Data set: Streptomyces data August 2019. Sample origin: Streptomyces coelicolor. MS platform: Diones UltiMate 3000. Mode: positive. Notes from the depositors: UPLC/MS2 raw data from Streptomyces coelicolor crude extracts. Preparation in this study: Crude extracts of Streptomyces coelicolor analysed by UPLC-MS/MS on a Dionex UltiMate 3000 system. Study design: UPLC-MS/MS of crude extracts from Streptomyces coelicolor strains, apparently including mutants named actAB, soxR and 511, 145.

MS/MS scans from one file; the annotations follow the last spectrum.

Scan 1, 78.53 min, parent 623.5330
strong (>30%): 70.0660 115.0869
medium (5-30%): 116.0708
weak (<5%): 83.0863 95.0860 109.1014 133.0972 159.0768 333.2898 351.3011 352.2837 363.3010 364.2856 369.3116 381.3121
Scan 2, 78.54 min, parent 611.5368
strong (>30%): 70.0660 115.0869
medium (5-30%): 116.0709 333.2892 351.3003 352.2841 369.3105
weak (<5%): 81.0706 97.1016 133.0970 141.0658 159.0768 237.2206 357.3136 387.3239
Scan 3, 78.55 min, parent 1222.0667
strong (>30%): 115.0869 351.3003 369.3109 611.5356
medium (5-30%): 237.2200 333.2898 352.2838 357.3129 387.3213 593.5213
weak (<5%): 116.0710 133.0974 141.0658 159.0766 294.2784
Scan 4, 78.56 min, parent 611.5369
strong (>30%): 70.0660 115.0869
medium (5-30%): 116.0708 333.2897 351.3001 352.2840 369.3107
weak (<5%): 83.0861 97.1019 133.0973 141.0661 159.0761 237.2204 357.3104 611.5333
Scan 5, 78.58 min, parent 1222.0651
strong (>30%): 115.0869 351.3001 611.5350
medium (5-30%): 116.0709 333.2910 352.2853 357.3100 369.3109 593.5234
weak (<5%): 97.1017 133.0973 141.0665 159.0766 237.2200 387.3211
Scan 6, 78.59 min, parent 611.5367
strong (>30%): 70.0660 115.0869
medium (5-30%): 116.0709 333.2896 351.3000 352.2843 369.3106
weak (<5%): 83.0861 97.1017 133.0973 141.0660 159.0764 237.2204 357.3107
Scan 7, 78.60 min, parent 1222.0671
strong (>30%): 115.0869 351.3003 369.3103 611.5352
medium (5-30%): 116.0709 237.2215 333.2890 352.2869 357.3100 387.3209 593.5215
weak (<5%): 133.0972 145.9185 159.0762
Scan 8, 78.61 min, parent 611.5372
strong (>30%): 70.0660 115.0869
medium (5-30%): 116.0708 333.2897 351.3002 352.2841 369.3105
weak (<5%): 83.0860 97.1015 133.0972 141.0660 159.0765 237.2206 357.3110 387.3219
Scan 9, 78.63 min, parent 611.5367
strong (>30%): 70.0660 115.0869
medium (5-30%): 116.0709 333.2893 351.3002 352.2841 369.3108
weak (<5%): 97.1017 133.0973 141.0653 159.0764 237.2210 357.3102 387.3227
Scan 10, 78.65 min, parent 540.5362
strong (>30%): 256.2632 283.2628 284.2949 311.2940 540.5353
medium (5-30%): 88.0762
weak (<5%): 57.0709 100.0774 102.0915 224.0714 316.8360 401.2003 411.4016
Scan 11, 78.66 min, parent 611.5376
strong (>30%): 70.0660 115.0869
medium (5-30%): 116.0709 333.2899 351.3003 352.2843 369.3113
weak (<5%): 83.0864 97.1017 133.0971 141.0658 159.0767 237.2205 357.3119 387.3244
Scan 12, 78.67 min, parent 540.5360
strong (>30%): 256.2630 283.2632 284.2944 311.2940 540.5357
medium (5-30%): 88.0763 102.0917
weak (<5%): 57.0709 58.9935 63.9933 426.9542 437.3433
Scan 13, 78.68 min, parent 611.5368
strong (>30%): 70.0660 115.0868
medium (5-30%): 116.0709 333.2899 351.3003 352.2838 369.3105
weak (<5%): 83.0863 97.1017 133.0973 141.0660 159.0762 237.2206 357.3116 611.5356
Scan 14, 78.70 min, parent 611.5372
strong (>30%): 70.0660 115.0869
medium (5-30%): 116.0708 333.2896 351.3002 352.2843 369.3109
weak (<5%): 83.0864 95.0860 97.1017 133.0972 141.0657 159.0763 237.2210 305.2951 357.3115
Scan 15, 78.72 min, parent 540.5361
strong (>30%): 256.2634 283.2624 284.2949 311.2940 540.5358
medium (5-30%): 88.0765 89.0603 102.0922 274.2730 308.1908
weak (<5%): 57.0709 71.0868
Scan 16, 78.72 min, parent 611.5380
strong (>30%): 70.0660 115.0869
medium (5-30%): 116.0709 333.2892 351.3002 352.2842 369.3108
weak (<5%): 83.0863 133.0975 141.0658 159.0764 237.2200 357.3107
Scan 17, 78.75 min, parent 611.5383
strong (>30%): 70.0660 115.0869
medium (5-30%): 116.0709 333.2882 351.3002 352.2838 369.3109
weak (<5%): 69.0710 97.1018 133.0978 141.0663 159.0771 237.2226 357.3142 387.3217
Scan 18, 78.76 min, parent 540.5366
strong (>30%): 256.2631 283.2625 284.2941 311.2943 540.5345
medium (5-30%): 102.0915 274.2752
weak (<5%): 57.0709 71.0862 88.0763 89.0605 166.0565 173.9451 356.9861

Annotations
1 (623.5330): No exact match. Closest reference: a known compound, CCCCCCCCCCCCCCC(=O)OC(CCCCCCC)CCCCCCC(=O)NC(CCCN)C(=O)O ([M+H]+ 597.5201), shifted by +26.0157 (+C2H2). So [M+H]+ of C37H70N2O5. The link is tentative.
Fragment ions: 381.3121 = C22H41N2O3+ | 369.3116 = C21H41N2O3+ | 364.2856 = C22H38NO3+ | 363.3010 = C22H39N2O2+ | 352.2837 = C21H38NO3+ | 351.3011 = C21H39N2O2+ | 333.2898 = C21H37N2O+ | 159.0768 = C6H11N2O3+ | 133.0972 = C5H13N2O2+ | 116.0708 = C5H10NO2+ | 115.0869 = C5H11N2O+ | 70.0660 = C4H8N+
2 (611.5368): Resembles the [M+H]+ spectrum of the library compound (CCCCCCCCCCCCCCC(=O)OC(CCCCCCC)CCCCCCC(=O)NC(CCCN)C(=O)O, m/z 597.5201); the precursor differs by +CH2. Ion C36H71N2O5+, neutral C36H70N2O5. Likely change: one more CH2 (methylated form or homolog). The formula is firmer than the structure.
Fragment ions: 369.3105 = C21H41N2O3+ | 357.3136 = C20H41N2O3+ | 352.2841 = C21H38NO3+ | 351.3003 = C21H39N2O2+ | 333.2892 = C21H37N2O+ | 237.2206 = C16H29O+ | 159.0768 = C6H11N2O3+ | 141.0658 = C6H9N2O2+ | 133.0970 = C5H13N2O2+ | 116.0709 = C5H10NO2+ | 115.0869 = C5H11N2O+ | 70.0660 = C4H8N+
3 (1222.0667): Likely formula C36H70N2O5 ([2M+H]+, ion C72H141N4O10+). Another ion of the same compound would help confirm this.
Fragment ions: 387.3213 = C21H43N2O4+ | 369.3109 = C21H41N2O3+ | 357.3129 = C20H41N2O3+ | 351.3003 = C21H39N2O2+ | 333.2898 = C21H37N2O+ | 116.0710 = C5H10NO2+ | 115.0869 = C5H11N2O+
4 (611.5369): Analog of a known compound (CCCCCCCCCCCCCCC(=O)OC(CCCCCCC)CCCCCCC(=O)NC(CCCN)C(=O)O); mass difference +14.0157, +CH2. That gives C36H70N2O5 ([M+H]+). Most simply one more CH2 (methylated form or homolog), position undetermined. The formula is firmer than the structure.
Fragment ions: 611.5333 = precursor | 369.3107 = C21H41N2O3+ | 357.3104 = C20H41N2O3+ | 352.2840 = C21H38NO3+ | 351.3001 = C21H39N2O2+ | 333.2897 = C21H37N2O+ | 159.0761 = C6H11N2O3+ | 141.0661 = C6H9N2O2+ | 133.0973 = C5H13N2O2+ | 116.0708 = C5H10NO2+ | 115.0869 = C5H11N2O+ | 70.0660 = C4H8N+
5 (1222.0651): Likely formula C36H70N2O5 ([2M+H]+, ion C72H141N4O10+). Another ion of the same compound would help confirm this.
Fragment ions: 369.3109 = C21H41N2O3+ | 357.3100 = C20H41N2O3+ | 352.2853 = C21H38NO3+ | 351.3001 = C21H39N2O2+ | 333.2910 = C21H37N2O+ | 116.0709 = C5H10NO2+ | 115.0869 = C5H11N2O+
6 (611.5367): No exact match. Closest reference: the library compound, CCCCCCCCCCCCCCC(=O)OC(CCCCCCC)CCCCCCC(=O)NC(CCCN)C(=O)O ([M+H]+ 597.5201), shifted by +14.0157 (+CH2). Ion C36H71N2O5+, neutral C36H70N2O5. Reads as one more CH2 (methylated form or homolog). The scaffold is a hypothesis.
Fragment ions: 369.3106 = C21H41N2O3+ | 357.3107 = C20H41N2O3+ | 352.2843 = C21H38NO3+ | 351.3000 = C21H39N2O2+ | 333.2896 = C21H37N2O+ | 159.0764 = C6H11N2O3+ | 141.0660 = C6H9N2O2+ | 133.0973 = C5H13N2O2+ | 116.0709 = C5H10NO2+ | 115.0869 = C5H11N2O+ | 70.0660 = C4H8N+
7 (1222.0671): Likely formula C36H70N2O5 ([2M+H]+, ion C72H141N4O10+). Another ion of the same compound would help confirm this.
Fragment ions: 387.3209 = C21H43N2O4+ | 369.3103 = C21H41N2O3+ | 357.3100 = C20H41N2O3+ | 352.2869 = C21H38NO3+ | 351.3003 = C21H39N2O2+ | 333.2890 = C21H37N2O+ | 237.2215 = C16H29O+ | 116.0709 = C5H10NO2+ | 115.0869 = C5H11N2O+
8 (611.5372): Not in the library, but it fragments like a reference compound (CCCCCCCCCCCCCCC(=O)OC(CCCCCCC)CCCCCCC(=O)NC(CCCN)C(=O)O) offset by +14.0157 = +CH2. Formula C36H70N2O5, [M+H]+. Likely change: one more CH2 (methylated form or homolog). Treat the relationship as a lead only.
Fragment ions: 387.3219 = C21H43N2O4+ | 369.3105 = C21H41N2O3+ | 357.3110 = C20H41N2O3+ | 352.2841 = C21H38NO3+ | 351.3002 = C21H39N2O2+ | 333.2897 = C21H37N2O+ | 237.2206 = C16H29O+ | 159.0765 = C6H11N2O3+ | 141.0660 = C6H9N2O2+ | 133.0972 = C5H13N2O2+ | 116.0708 = C5H10NO2+ | 115.0869 = C5H11N2O+ | 70.0660 = C4H8N+
9 (611.5367): Level 3: related to the [M+H]+ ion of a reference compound, CCCCCCCCCCCCCCC(=O)OC(CCCCCCC)CCCCCCC(=O)NC(CCCN)C(=O)O, with +CH2 (+14.0157 Da). That gives C36H70N2O5 ([M+H]+). Probably one more CH2 (methylated form or homolog); the site is not known. The scaffold is a hypothesis.
Fragment ions: 387.3227 = C21H43N2O4+ | 369.3108 = C21H41N2O3+ | 357.3102 = C20H41N2O3+ | 352.2841 = C21H38NO3+ | 351.3002 = C21H39N2O2+ | 333.2893 = C21H37N2O+ | 237.2210 = C16H29O+ | 159.0764 = C6H11N2O3+ | 141.0653 = C6H9N2O2+ | 133.0973 = C5H13N2O2+ | 116.0709 = C5H10NO2+ | 115.0869 = C5H11N2O+ | 70.0660 = C4H8N+
10 (540.5362): Ion formula C34H70NO3+; adduct and structure open.
Fragment ions: 540.5353 = precursor | 311.2940 = C20H39O2+ | 284.2949 = C18H38NO+ | 283.2628 = C18H35O2+ | 256.2632 = C16H34NO+ | 102.0915 = C5H12NO+ | 88.0762 = C4H10NO+
11 (611.5376): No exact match. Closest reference: a known compound, CCCCCCCCCCCCCCC(=O)OC(CCCCCCC)CCCCCCC(=O)NC(CCCN)C(=O)O ([M+H]+ 597.5201), shifted by +14.0157 (+CH2). So [M+H]+ of C36H70N2O5. Reads as one more CH2 (methylated form or homolog). The formula is firmer than the structure.
Fragment ions: 369.3113 = C21H41N2O3+ | 357.3119 = C20H41N2O3+ | 352.2843 = C21H38NO3+ | 351.3003 = C21H39N2O2+ | 333.2899 = C21H37N2O+ | 237.2205 = C16H29O+ | 159.0767 = C6H11N2O3+ | 141.0658 = C6H9N2O2+ | 133.0971 = C5H13N2O2+ | 116.0709 = C5H10NO2+ | 115.0869 = C5H11N2O+ | 70.0660 = C4H8N+
12 (540.5360): Ion formula C34H70NO3+; adduct and structure open.
Fragment ions: 540.5357 = precursor | 311.2940 = C20H39O2+ | 284.2944 = C18H38NO+ | 283.2632 = C18H35O2+ | 256.2630 = C16H34NO+ | 102.0917 = C5H12NO+ | 88.0763 = C4H10NO+ | 57.0709 = C4H9+
13 (611.5368): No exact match. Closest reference: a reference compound, CCCCCCCCCCCCCCC(=O)OC(CCCCCCC)CCCCCCC(=O)NC(CCCN)C(=O)O ([M+H]+ 597.5201), shifted by +14.0157 (+CH2). Formula C36H70N2O5, [M+H]+. Reads as one more CH2 (methylated form or homolog). Treat the relationship as a lead only.
Fragment ions: 611.5356 = precursor | 369.3105 = C21H41N2O3+ | 357.3116 = C20H41N2O3+ | 352.2838 = C21H38NO3+ | 351.3003 = C21H39N2O2+ | 333.2899 = C21H37N2O+ | 237.2206 = C16H29O+ | 159.0762 = C6H11N2O3+ | 141.0660 = C6H9N2O2+ | 133.0973 = C5H13N2O2+ | 116.0709 = C5H10NO2+ | 115.0868 = C5H11N2O+ | 70.0660 = C4H8N+
14 (611.5372): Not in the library, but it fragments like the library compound (CCCCCCCCCCCCCCC(=O)OC(CCCCCCC)CCCCCCC(=O)NC(CCCN)C(=O)O) offset by +14.0157 = +CH2. Likely C36H70N2O5, observed as [M+H]+. Suggests one more CH2 (methylated form or homolog). Treat the relationship as a lead only.
Fragment ions: 369.3109 = C21H41N2O3+ | 357.3115 = C20H41N2O3+ | 352.2843 = C21H38NO3+ | 351.3002 = C21H39N2O2+ | 333.2896 = C21H37N2O+ | 237.2210 = C16H29O+ | 159.0763 = C6H11N2O3+ | 141.0657 = C6H9N2O2+ | 133.0972 = C5H13N2O2+ | 116.0708 = C5H10NO2+ | 115.0869 = C5H11N2O+ | 70.0660 = C4H8N+
15 (540.5361): Ion formula C34H70NO3+; adduct and structure open.
Fragment ions: 540.5358 = precursor | 311.2940 = C20H39O2+ | 284.2949 = C18H38NO+ | 283.2624 = C18H35O2+ | 256.2634 = C16H34NO+ | 102.0922 = C5H12NO+ | 88.0765 = C4H10NO+ | 57.0709 = C4H9+
16 (611.5380): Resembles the [M+H]+ spectrum of a known compound (CCCCCCCCCCCCCCC(=O)OC(CCCCCCC)CCCCCCC(=O)NC(CCCN)C(=O)O, m/z 597.5201); the precursor differs by +CH2. That gives C36H70N2O5 ([M+H]+). Likely change: one more CH2 (methylated form or homolog). The scaffold is a hypothesis.
Fragment ions: 369.3108 = C21H41N2O3+ | 357.3107 = C20H41N2O3+ | 352.2842 = C21H38NO3+ | 351.3002 = C21H39N2O2+ | 333.2892 = C21H37N2O+ | 159.0764 = C6H11N2O3+ | 141.0658 = C6H9N2O2+ | 133.0975 = C5H13N2O2+ | 116.0709 = C5H10NO2+ | 115.0869 = C5H11N2O+ | 70.0660 = C4H8N+
17 (611.5383): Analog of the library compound (CCCCCCCCCCCCCCC(=O)OC(CCCCCCC)CCCCCCC(=O)NC(CCCN)C(=O)O); mass difference +14.0157, +CH2. Formula C36H70N2O5, [M+H]+. Reads as one more CH2 (methylated form or homolog). The formula is firmer than the structure.
Fragment ions: 387.3217 = C21H43N2O4+ | 369.3109 = C21H41N2O3+ | 352.2838 = C21H38NO3+ | 351.3002 = C21H39N2O2+ | 237.2226 = C16H29O+ | 159.0771 = C6H11N2O3+ | 141.0663 = C6H9N2O2+ | 133.0978 = C5H13N2O2+ | 116.0709 = C5H10NO2+ | 115.0869 = C5H11N2O+ | 70.0660 = C4H8N+
18 (540.5366): Ion formula C34H70NO3+; adduct and structure open.
Fragment ions: 540.5345 = precursor | 311.2943 = C20H39O2+ | 284.2941 = C18H38NO+ | 283.2625 = C18H35O2+ | 274.2752 = C16H36NO2+ | 256.2631 = C16H34NO+ | 102.0915 = C5H12NO+ | 88.0763 = C4H10NO+
